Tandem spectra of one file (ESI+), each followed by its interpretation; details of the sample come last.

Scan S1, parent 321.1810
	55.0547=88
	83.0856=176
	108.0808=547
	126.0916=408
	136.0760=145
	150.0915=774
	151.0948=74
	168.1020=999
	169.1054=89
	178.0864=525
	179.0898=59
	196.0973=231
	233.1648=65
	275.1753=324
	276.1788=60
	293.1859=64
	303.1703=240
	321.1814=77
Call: Likely formula C17H24N2O4 ([M+H]+, ion C17H25N2O4+). Confidence 0.92. tR 3.3 min.
Peak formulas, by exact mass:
  55.0547 C4H7+
  83.0856 C6H11+
  108.0808 C7H10N+
  126.0916 C7H12NO+ (C10H13NO3 lost)
  136.0760 C8H10NO+ (C9H15NO3 lost)
  150.0915 C9H12NO+ (C8H13NO3 lost)
  168.1020 C9H14NO2+ (C8H11NO2 lost)
  178.0864 C10H12NO2+ (C7H13NO2 lost)
  196.0973 C10H14NO3+ (C7H11NO lost)
  233.1648 C14H21N2O+ (C3H4O3 lost)
  275.1753 C16H23N2O2+ (CH2O2 lost)
  293.1859 C16H25N2O3+ (CO lost)
  303.1703 C17H23N2O3+ (H2O lost)
  321.1814 C17H25N2O4+ (precursor)

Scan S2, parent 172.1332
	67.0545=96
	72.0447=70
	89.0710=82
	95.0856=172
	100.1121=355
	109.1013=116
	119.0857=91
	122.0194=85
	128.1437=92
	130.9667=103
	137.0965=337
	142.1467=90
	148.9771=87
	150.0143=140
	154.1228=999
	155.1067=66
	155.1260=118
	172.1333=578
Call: Composition C9H18NO2+; not identified further. Confidence 1.00. tR 3.4 min.
Peak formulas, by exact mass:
  67.0545 C5H7+ (C4H11NO2 lost)
  72.0447 C3H6NO+ (C6H12O lost)
  95.0856 C7H11+ (C2H7NO2 lost)
  100.1121 C6H14N+ (C3H4O2 lost)
  109.1013 C8H13+ (CH5NO2 lost)
  119.0857 C9H11+ (2 H2O + NH3 lost)
  128.1437 C8H18N+ (CO2 lost)
  137.0965 C9H13O+ (H2O + NH3 lost)
  154.1228 C9H16NO+ (H2O lost)
  155.1067 C9H15O2+ (NH3 lost)
  172.1333 C9H18NO2+ (precursor)

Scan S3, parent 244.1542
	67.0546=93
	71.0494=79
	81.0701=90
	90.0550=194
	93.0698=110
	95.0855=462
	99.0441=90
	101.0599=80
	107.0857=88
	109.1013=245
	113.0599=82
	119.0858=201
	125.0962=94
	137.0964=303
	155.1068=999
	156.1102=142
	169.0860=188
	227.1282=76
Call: Composition C12H22NO4+; not identified further. Confidence 1.00. tR 3.4 min.
Peak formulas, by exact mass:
  67.0546 C5H7+ (C7H15NO4 lost)
  71.0494 C4H7O+ (C8H15NO3 lost)
  81.0701 C6H9+ (C6H13NO4 lost)
  90.0550 C3H8NO2+ (C9H14O2 lost)
  93.0698 C7H9+ (C5H13NO4 lost)
  95.0855 C7H11+ (C5H11NO4 lost)
  99.0441 C5H7O2+ (C7H15NO2 lost)
  101.0599 C5H9O2+ (C7H13NO2 lost)
  107.0857 C8H11+ (C4H11NO4 lost)
  109.1013 C8H13+ (C4H9NO4 lost)
  113.0599 C6H9O2+ (C6H13NO2 lost)
  119.0858 C9H11+ (C3H11NO4 lost)
  125.0962 C8H13O+ (C4H9NO3 lost)
  137.0964 C9H13O+ (C3H9NO3 lost)
  155.1068 C9H15O2+ (C3H7NO2 lost)
  169.0860 C9H13O3+ (C3H9NO lost)
  227.1282 C12H19O4+ (NH3 lost)

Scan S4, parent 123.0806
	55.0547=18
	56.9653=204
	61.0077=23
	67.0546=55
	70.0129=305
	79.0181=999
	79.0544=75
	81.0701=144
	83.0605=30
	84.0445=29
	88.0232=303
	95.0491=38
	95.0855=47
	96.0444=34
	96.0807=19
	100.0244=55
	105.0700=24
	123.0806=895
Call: Likely formula C8H10O ([M+H]+, ion C8H11O+). Confidence 0.99. tR 3.5 min.
Peak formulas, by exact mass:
  67.0546 C5H7+ (C3H4O lost)
  79.0181 C5H3O+ (C3H8 lost)
  79.0544 C6H7+ (C2H4O lost)
  81.0701 C6H9+ (C2H2O lost)
  95.0855 C7H11+ (CO lost)
  123.0806 C8H11O+ (precursor)

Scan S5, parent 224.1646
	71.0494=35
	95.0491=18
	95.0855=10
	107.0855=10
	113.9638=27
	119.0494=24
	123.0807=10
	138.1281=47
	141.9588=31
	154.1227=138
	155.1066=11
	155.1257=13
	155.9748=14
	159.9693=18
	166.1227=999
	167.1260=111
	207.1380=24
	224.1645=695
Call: Composition C13H22NO2+; not identified further. Confidence 1.00. tR 3.5 min.
Peak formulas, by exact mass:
  138.1281 C9H16N+ (C4H6O2 lost)
  154.1227 C9H16NO+ (C4H6O lost)
  166.1227 C10H16NO+ (C3H6O lost)
  224.1645 C13H22NO2+ (precursor)
